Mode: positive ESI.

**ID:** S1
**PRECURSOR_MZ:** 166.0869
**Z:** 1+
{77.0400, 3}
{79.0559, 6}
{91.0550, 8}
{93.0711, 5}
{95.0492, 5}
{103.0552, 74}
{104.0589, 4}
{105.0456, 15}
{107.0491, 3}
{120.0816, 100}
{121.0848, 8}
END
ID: Phenylalanine, NC(Cc1ccccc1)C(=O)O; C9H11NO2, [M+H]+. No standard was run. Retention time: 0.5 min.
Structure candidates for C9H11NO2 [M+H]+, most likely first: Phenylalanine, NC(Cc1ccccc1)C(=O)O: 0.94; other: 0.06
Fragment ions: 120.0816 = C8H10N+ phenylalanine immonium; 103.0552 = C8H7+ loss of CH5NO2; 95.0492 = C6H7O+ loss of C3H5NO; 93.0711 = C7H9+ from *Cc1ccccc1; 91.0550 = C7H7+ benzyl/tropylium; 79.0559 = C6H7+ from *c1ccccc1

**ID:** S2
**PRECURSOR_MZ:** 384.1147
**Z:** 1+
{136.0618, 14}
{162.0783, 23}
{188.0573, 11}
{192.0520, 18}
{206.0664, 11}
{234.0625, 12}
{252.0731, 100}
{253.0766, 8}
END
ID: S-N6-succinyladenosine, O=C(O)CC(Nc1ncnc2c1ncn2C1OC(CO)C(O)C1O)C(=O)O; C14H17N5O8, [M+H]+. No standard was run. Retention time: 0.7 min.
Structure candidates for C14H17N5O8 [M+H]+, most likely first: S-N6-succinyladenosine, O=C(O)CC(Nc1ncnc2c1ncn2C1OC(CO)C(O)C1O)C(=O)O: 0.97; other: 0.03
Fragment ions: 252.0731 = C9H10N5O4+ from *n1cnc2c(NC(CC(=O)O)C(=O)O)ncnc21; 162.0783 = C7H8N5+

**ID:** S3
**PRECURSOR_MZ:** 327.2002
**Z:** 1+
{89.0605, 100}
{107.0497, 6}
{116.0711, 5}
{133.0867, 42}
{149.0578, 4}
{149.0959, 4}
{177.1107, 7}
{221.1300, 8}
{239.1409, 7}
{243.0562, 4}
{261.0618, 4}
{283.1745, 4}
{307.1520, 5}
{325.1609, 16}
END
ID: heptaethylene glycol, OCCOCCOCCOCCOCCOCCOCCO; C14H30O8, [M+H]+. No standard was run. Retention time: 2.6 min.
Structure candidates for C14H30O8 [M+H]+, most likely first: heptaethylene glycol, OCCOCCOCCOCCOCCOCCOCCO: 0.94; other: 0.06
Fragment ions: 283.1745 = C12H27O7+ loss of C2H4O; 177.1107 = C8H17O4+ from *CCOCCOCCOCCO; 149.0959 = C10H13O+; 133.0867 = C6H13O3+ from *CCOCCOCCO; 107.0497 = C7H7O+; 89.0605 = C4H9O2+ from *CCOCCO

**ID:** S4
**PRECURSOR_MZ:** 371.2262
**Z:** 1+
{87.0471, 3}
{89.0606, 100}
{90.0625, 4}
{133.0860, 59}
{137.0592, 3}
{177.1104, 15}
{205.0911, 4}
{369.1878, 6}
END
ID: Octaethylene glycol, OCCOCCOCCOCCOCCOCCOCCOCCO; C16H34O9, [M+H]+. No standard was run. Likely class: Organooxygen compounds. Retention time: 2.8 min.
Structure candidates for C16H34O9 [M+H]+, most likely first: Octaethylene glycol, OCCOCCOCCOCCOCCOCCOCCOCCO: 0.91; other: 0.09
Fragment ions: 177.1104 = C8H17O4+ from *CCOCCOCCOCCO; 133.0860 = C6H13O3+ from *CCOCCOCCO; 89.0606 = C4H9O2+ from *CCOCCO

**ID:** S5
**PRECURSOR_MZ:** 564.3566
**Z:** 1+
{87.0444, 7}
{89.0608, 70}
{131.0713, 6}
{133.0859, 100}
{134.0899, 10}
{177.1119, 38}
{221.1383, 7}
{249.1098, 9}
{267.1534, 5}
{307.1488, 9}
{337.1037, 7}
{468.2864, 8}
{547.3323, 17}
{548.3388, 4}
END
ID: dodecaethylene glycol, OCCOCCOCCOCCOCCOCCOCCOCCOCCOCCOCCOCCO; C24H50O13, [M+NH4]+. No standard was run. Likely class: Organooxygen compounds. Retention time: 3.3 min.
Structure candidates for C24H50O13 [M+NH4]+, most likely first: dodecaethylene glycol, OCCOCCOCCOCCOCCOCCOCCOCCOCCOCCOCCOCCO: 0.94; other: 0.06
Fragment ions: 547.3323 = C24H51O13+ loss of NH3; 468.2864 = C21H42NO10+ loss of C3H12O3; 249.1098 = C14H17O4+; 221.1383 = C10H21O5+ from *CCOCCOCCOCCOCCO; 177.1119 = C8H17O4+ from *CCOCCOCCOCCO; 133.0859 = C6H13O3+ from *CCOCCOCCO; 131.0713 = C6H11O3+; 89.0608 = C4H9O2+ from *CCOCCO; 87.0444 = C4H7O2+

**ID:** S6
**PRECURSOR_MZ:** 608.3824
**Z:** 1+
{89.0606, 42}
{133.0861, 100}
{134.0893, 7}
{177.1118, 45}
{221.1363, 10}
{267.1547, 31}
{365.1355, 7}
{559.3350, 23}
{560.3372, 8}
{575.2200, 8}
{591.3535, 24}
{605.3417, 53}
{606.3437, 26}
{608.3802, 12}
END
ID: HO-PEG13-OH, OCCOCCOCCOCCOCCOCCOCCOCCOCCOCCOCCOCCOCCO; C26H54O14, [M+NH4]+. No standard was run. Retention time: 3.4 min.
Structure candidates for C26H54O14 [M+NH4]+, most likely first: HO-PEG13-OH, OCCOCCOCCOCCOCCOCCOCCOCCOCCOCCOCCOCCOCCO: 1.00; other: 0.00
Fragment ions: 608.3802 = C26H58NO14+ precursor; 591.3535 = C26H55O14+ loss of NH3; 559.3350 = C25H51O13+ loss of CH7NO; 221.1363 = C10H21O5+ from *CCOCCOCCOCCOCCO; 177.1118 = C8H17O4+ from *CCOCCOCCOCCO; 133.0861 = C6H13O3+ from *CCOCCOCCO; 89.0606 = C4H9O2+ from *CCOCCO

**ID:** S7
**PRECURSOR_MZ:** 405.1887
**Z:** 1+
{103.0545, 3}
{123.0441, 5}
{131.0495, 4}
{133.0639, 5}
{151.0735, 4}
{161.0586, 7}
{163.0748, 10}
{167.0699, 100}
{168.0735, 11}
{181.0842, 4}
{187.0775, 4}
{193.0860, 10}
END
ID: Composition C22H29O7+; not identified further. Retention time: 3.5 min.
Fragment ions: 193.0860 = C11H13O3+; 167.0699 = C9H11O3+; 163.0748 = C10H11O2+; 161.0586 = C10H9O2+; 133.0639 = C9H9O+; 131.0495 = C9H7O+; 123.0441 = C7H7O2+

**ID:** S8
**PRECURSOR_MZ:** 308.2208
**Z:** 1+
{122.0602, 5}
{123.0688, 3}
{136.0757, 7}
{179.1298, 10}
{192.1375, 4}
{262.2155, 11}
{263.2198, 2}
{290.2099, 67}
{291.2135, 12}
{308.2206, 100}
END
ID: Likely formula C18H29NO3 ([M+H]+, ion C18H30NO3+). Likely class: Pyridines and derivatives. Retention time: 4.3 min.
Structure candidates for C18H29NO3 [M+H]+, most likely first: 1-hydroxy-12-(5-hydroxy-6-methylpyridin-2-yl)dodecan-6-one, Cc1nc(CCCCCCC(=O)CCCCCO)ccc1O: 0.07; CCCCCc1nc(CCCCCCCC(=O)O)ccc1O (in silico): 0.06; other: 0.87
Fragment ions: 308.2206 = C18H30NO3+ precursor; 290.2099 = C18H28NO2+ loss of H2O; 262.2155 = C17H28NO+ loss of CH2O2; 192.1375 = C12H18NO+; 136.0757 = C8H10NO+; 122.0602 = C7H8NO+

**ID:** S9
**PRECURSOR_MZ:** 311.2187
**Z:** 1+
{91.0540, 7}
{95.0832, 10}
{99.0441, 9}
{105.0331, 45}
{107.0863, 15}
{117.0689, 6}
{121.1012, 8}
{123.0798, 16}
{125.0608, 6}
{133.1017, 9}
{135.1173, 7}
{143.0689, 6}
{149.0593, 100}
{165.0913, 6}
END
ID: Composition C18H31O4+; not identified further. Retention time: 4.8 min.
Fragment ions: 165.0913 = C10H13O2+; 149.0593 = C9H9O2+; 143.0689 = C7H11O3+; 135.1173 = C10H15+; 133.1017 = C10H13+; 125.0608 = C7H9O2+; 123.0798 = C8H11O+; 121.1012 = C9H13+; 117.0689 = C9H9+; 107.0863 = C8H11+; 105.0331 = C7H5O+; 99.0441 = C5H7O2+; 91.0540 = C7H7+

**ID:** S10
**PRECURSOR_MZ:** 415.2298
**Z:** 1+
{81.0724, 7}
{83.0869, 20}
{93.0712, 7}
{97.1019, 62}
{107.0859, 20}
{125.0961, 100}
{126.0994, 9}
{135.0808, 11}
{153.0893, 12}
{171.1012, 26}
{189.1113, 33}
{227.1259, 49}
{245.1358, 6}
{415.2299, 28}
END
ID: Composition C21H35O8+; not identified further. Retention time: 4.9 min.
Fragment ions: 415.2299 = C21H35O8+ precursor; 245.1358 = C12H21O5+; 227.1259 = C12H19O4+; 189.1113 = C9H17O4+; 171.1012 = C9H15O3+; 153.0893 = C9H13O2+; 135.0808 = C9H11O+; 125.0961 = C8H13O+; 107.0859 = C8H11+; 97.1019 = C7H13+; 93.0712 = C7H9+; 83.0869 = C6H11+

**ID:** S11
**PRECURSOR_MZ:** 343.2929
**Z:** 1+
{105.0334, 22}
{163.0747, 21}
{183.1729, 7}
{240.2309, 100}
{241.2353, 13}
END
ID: Composition C19H39N2O3+; not identified further. Retention time: 5.2 min.
Fragment ions: 240.2309 = C15H30NO+; 183.1729 = C12H23O+; 163.0747 = C10H11O2+; 105.0334 = C7H5O+

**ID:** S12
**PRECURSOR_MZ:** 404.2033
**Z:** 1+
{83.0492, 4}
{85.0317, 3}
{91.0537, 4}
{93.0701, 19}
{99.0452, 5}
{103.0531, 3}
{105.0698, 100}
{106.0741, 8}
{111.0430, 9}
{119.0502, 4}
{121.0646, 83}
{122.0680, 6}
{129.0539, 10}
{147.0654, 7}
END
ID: Likely formula C22H26O6 ([M+NH4]+, ion C22H30NO6+). Retention time: 5.3 min.
Structure candidates for C22H26O6 [M+NH4]+, most likely first: Cc1ccc(C2OC3COC(c4ccc(C)cc4)OC3C(C(O)CO)O2)cc1: 0.47; Cc1ccc(C2OCC(C(O)C(O)C3COC(c4ccc(C)cc4)O3)O2)cc1: 0.09; Cc1ccccc1C1OC2COC(c3ccccc3C)OC2C(C(O)CO)O1: 0.04; Cc1ccc(C2OCC(C3OC(c4ccc(C)cc4)OC3C(O)CO)O2)cc1: 0.03; other: 0.37
Fragment ions: 147.0654 = C6H11O4+; 129.0539 = C6H9O3+; 121.0646 = C8H9O+; 111.0430 = C6H7O2+; 105.0698 = C8H9+; 99.0452 = C5H7O2+; 93.0701 = C7H9+; 91.0537 = C7H7+; 83.0492 = C5H7O+

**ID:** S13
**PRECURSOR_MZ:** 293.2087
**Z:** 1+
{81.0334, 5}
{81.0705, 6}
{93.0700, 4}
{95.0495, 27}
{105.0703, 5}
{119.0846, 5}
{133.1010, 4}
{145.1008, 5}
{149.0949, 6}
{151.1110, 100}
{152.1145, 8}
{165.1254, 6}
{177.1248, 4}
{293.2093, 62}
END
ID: Composition C18H29O3+; not identified further. Retention time: 6.3 min.
Fragment ions: 293.2093 = C18H29O3+ precursor; 151.1110 = C10H15O+; 149.0949 = C10H13O+; 145.1008 = C11H13+; 119.0846 = C9H11+; 105.0703 = C8H9+; 95.0495 = C6H7O+; 81.0705 = C6H9+; 81.0334 = C5H5O+

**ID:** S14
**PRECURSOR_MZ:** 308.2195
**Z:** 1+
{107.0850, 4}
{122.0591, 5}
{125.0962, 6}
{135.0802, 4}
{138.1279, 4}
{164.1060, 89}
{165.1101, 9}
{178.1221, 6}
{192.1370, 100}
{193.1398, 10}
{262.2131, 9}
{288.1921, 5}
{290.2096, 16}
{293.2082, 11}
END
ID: Likely formula C18H29NO3 ([M+H]+, ion C18H30NO3+). Retention time: 6.3 min.
Structure candidates for C18H29NO3 [M+H]+, most likely first: CCCCCc1ccc(C(=O)CCCCCCCC(=O)O)[nH]1 (in silico): 0.15; other: 0.85
Fragment ions: 290.2096 = C18H28NO2+ loss of H2O; 192.1370 = C12H18NO+; 178.1221 = C11H16NO+; 164.1060 = C10H14NO+; 125.0962 = C8H13O+; 122.0591 = C7H8NO+

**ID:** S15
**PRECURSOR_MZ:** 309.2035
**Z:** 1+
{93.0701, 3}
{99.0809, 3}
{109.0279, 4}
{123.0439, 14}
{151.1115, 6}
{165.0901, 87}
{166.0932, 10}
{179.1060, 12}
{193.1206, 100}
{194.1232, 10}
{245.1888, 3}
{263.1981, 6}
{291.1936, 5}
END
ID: Likely formula C18H28O4 ([M+H]+, ion C18H29O4+). Retention time: 6.4 min.
Fragment ions: 291.1936 = C18H27O3+ loss of H2O; 263.1981 = C17H27O2+ loss of CH2O2; 193.1206 = C12H17O2+; 179.1060 = C11H15O2+; 165.0901 = C10H13O2+; 151.1115 = C10H15O+; 123.0439 = C7H7O2+

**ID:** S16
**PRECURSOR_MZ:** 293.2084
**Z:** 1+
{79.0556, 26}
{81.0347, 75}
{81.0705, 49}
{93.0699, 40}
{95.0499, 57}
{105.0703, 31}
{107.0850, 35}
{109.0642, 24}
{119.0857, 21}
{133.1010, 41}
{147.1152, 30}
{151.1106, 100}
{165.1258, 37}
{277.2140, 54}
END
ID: Composition C18H29O3+; not identified further. Retention time: 6.9 min.
Fragment ions: 165.1258 = C11H17O+; 151.1106 = C10H15O+; 147.1152 = C11H15+; 133.1010 = C10H13+; 119.0857 = C9H11+; 109.0642 = C7H9O+; 107.0850 = C8H11+; 105.0703 = C8H9+; 95.0499 = C6H7O+; 93.0699 = C7H9+; 81.0705 = C6H9+; 81.0347 = C5H5O+; 79.0556 = C6H7+

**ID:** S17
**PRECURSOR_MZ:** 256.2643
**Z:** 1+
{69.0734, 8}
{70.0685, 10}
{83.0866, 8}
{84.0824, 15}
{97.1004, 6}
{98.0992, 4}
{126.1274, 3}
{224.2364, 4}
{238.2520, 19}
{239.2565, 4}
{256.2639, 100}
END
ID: Likely formula C16H33NO ([M+H]+, ion C16H34NO+). Retention time: 8.7 min.
Fragment ions: 256.2639 = C16H34NO+ precursor; 238.2520 = C16H32N+ loss of H2O; 224.2364 = C15H30N+ loss of CH4O; 126.1274 = C8H16N+; 97.1004 = C7H13+; 84.0824 = C5H10N+; 83.0866 = C6H11+

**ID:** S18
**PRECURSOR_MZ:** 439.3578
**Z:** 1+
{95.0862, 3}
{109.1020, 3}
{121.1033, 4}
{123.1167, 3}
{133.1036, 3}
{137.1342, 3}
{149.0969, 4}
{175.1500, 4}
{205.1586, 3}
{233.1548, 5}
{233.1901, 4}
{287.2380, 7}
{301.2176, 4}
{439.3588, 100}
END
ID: Likely formula C30H46O2 ([M+H]+, ion C30H47O2+). Retention time: 9.1 min.
Structure candidates for C30H46O2 [M+H]+, most likely first: Olean-12-ene-3,11-dione, CC1(C)CCC2(C)CCC3(C)C(=CC(=O)C4C5(C)CCC(=O)C(C)(C)C5CCC43C)C2C1: 0.08; CC1CCC2(C)CCC3(C)C(=CC(=O)C4C5(C)CCC(=O)C(C)(C)C5CCC43C)C2C1C: 0.05; CC1(CO)CCC2(C)CCC3(C)C(=CC(=O)C4C5(C)CC=CC(C)(C)C5CCC43C)C2C1: 0.04; other: 0.83
Fragment ions: 439.3588 = C30H47O2+ precursor; 301.2176 = C20H29O2+; 287.2380 = C20H31O+; 233.1901 = C16H25O+; 233.1548 = C15H21O2+; 205.1586 = C14H21O+; 175.1500 = C13H19+; 149.0969 = C10H13O+; 137.1342 = C10H17+; 123.1167 = C9H15+; 109.1020 = C8H13+; 95.0862 = C7H11+

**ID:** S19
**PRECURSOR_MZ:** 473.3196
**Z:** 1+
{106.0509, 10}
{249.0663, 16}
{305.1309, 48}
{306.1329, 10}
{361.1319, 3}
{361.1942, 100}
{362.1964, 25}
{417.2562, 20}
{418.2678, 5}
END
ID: Likely formula C29H45O3P ([M+H]+, ion C29H46O3P+). Retention time: 9.3 min.
Structure candidates for C29H45O3P [M+H]+, most likely first: CC(C)(C)c1ccc(OP(C)(=O)Oc2ccc(C(C)(C)C)cc2C(C)(C)C)c(C(C)(C)C)c1: 0.25; bis(2,4-ditert-butylphenyl) methyl phosphite, COP(Oc1ccc(C(C)(C)C)cc1C(C)(C)C)Oc1ccc(C(C)(C)C)cc1C(C)(C)C: 0.14; Cc1cc(C(C)(C)C)c(OP(O)Oc2ccc(C(C)(C)C)cc2C(C)(C)C)c(C(C)(C)C)c1: 0.11; other: 0.50
Fragment ions: 417.2562 = C25H38O3P+ loss of C4H8; 361.1942 = C21H30O3P+; 305.1309 = C17H22O3P+; 249.0663 = C13H14O3P+

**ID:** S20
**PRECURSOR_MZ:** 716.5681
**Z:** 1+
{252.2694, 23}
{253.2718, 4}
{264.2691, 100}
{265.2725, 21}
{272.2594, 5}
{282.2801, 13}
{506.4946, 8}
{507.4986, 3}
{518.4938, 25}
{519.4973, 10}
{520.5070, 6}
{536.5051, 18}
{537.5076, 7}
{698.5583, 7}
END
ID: Likely formula C40H77NO9 ([M+H]+, ion C40H78NO9+). Likely class: Sphingolipids. Retention time: 9.8 min.
Fragment ions: 698.5583 = C40H76NO8+ loss of H2O; 536.5051 = C34H66NO3+; 520.5070 = C34H66NO2+; 518.4938 = C34H64NO2+; 506.4946 = C33H64NO2+; 282.2801 = C18H36NO+; 272.2594 = C16H34NO2+; 264.2691 = C18H34N+; 252.2694 = C17H34N+

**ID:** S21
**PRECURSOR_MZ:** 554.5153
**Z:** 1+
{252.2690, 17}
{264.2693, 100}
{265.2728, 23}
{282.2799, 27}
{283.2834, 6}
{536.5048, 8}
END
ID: Likely formula C34H67NO4 ([M+H]+, ion C34H68NO4+). Retention time: 9.9 min.
Fragment ions: 536.5048 = C34H66NO3+ loss of H2O; 282.2799 = C18H36NO+; 264.2693 = C18H34N+; 252.2690 = C17H34N+

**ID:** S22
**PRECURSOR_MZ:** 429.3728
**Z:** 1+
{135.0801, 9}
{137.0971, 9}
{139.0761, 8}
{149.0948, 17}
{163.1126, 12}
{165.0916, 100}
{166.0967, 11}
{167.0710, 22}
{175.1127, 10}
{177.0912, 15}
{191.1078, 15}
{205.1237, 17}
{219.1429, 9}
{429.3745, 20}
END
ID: Composition C29H49O2+; not identified further. Retention time: 10.2 min.
Structure candidates for C29H48O2 [M+H]+, most likely first: C=C(C)CCCC(C)CCCC(C)CCCC1(C)CCc2c(C)c(O)c(C)c(C)c2O1: 0.30; C=C(C)C(CCC(C)CCCC(C)C)CCC1(C)CCc2c(C)c(O)c(C)c(C)c2O1: 0.03; other: 0.67
Fragment ions: 429.3745 = C29H49O2+ precursor; 205.1237 = C13H17O2+; 191.1078 = C12H15O2+; 177.0912 = C11H13O2+; 175.1127 = C12H15O+; 165.0916 = C10H13O2+; 163.1126 = C11H15O+; 149.0948 = C10H13O+; 139.0761 = C8H11O2+; 137.0971 = C9H13O+; 135.0801 = C9H11O+

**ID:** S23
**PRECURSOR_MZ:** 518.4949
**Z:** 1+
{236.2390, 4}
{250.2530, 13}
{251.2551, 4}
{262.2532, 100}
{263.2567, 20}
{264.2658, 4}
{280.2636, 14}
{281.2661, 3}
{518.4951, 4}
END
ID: Likely formula C34H65NO3 ([M+H-H2O]+, ion C34H64NO2+). Retention time: 10.3 min.
Fragment ions: 518.4951 = C34H64NO2+ precursor; 280.2636 = C18H34NO+; 264.2658 = C18H34N+; 262.2532 = C18H32N+; 250.2530 = C17H32N+; 236.2390 = C16H30N+

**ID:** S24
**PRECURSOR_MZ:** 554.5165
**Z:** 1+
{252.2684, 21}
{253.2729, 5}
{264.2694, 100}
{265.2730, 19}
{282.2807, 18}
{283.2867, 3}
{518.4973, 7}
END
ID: Likely formula C34H67NO4 ([M+H]+, ion C34H68NO4+). Likely class: Sphingolipids. Retention time: 10.5 min.
Fragment ions: 518.4973 = C34H64NO2+ loss of 2 H2O; 282.2807 = C18H36NO+; 264.2694 = C18H34N+; 252.2684 = C17H34N+

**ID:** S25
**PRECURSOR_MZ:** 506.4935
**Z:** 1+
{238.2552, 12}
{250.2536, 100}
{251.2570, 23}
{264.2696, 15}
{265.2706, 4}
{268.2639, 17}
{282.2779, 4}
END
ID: Likely formula C33H65NO3 ([M+H-H2O]+, ion C33H64NO2+). Likely class: Sphingolipids. Retention time: 10.5 min.
Fragment ions: 268.2639 = C17H34NO+; 264.2696 = C18H34N+; 250.2536 = C17H32N+; 238.2552 = C16H32N+

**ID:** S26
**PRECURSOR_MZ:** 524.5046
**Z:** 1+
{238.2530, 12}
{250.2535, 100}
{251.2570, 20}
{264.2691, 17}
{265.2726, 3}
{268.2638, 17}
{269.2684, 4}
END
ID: Likely formula C33H65NO3 ([M+H]+, ion C33H66NO3+). Likely class: Sphingolipids. Retention time: 10.6 min.
Fragment ions: 268.2638 = C17H34NO+; 264.2691 = C18H34N+; 250.2535 = C17H32N+; 238.2530 = C16H32N+

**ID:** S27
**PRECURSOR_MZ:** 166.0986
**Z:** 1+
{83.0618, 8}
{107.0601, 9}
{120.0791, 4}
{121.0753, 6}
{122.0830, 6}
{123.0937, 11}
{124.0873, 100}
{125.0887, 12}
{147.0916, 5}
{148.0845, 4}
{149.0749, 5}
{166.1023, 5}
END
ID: Likely formula C8H11N3O ([M+H]+, ion C8H12N3O+). Retention time: 12.1 min.
Fragment ions: 124.0873 = C6H10N3+ loss of C2H2O; 123.0937 = C7H11N2+ loss of HNCO; 121.0753 = C7H9N2+ loss of CH3NO; 107.0601 = C6H7N2+ loss of C2H5NO; 83.0618 = C4H7N2+ loss of C4H5NO

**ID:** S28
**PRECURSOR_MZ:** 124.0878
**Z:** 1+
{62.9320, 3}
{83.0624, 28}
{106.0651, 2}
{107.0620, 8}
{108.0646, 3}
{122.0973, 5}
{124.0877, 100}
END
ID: Composition C6H10N3+; not identified further. Likely class: Diazines. Retention time: 12.2 min.
Fragment ions: 124.0877 = C6H10N3+ precursor; 107.0620 = C6H7N2+ loss of NH3; 83.0624 = C4H7N2+ loss of C2H3N

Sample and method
Source: Homo sapiens
MS platform: maXis
Preparation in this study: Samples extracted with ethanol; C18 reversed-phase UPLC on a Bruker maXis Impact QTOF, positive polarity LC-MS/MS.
Material: feces
Clinical group: healthy late preterm infant
Method: C18 RP-UPLC maXis Impact positive mode
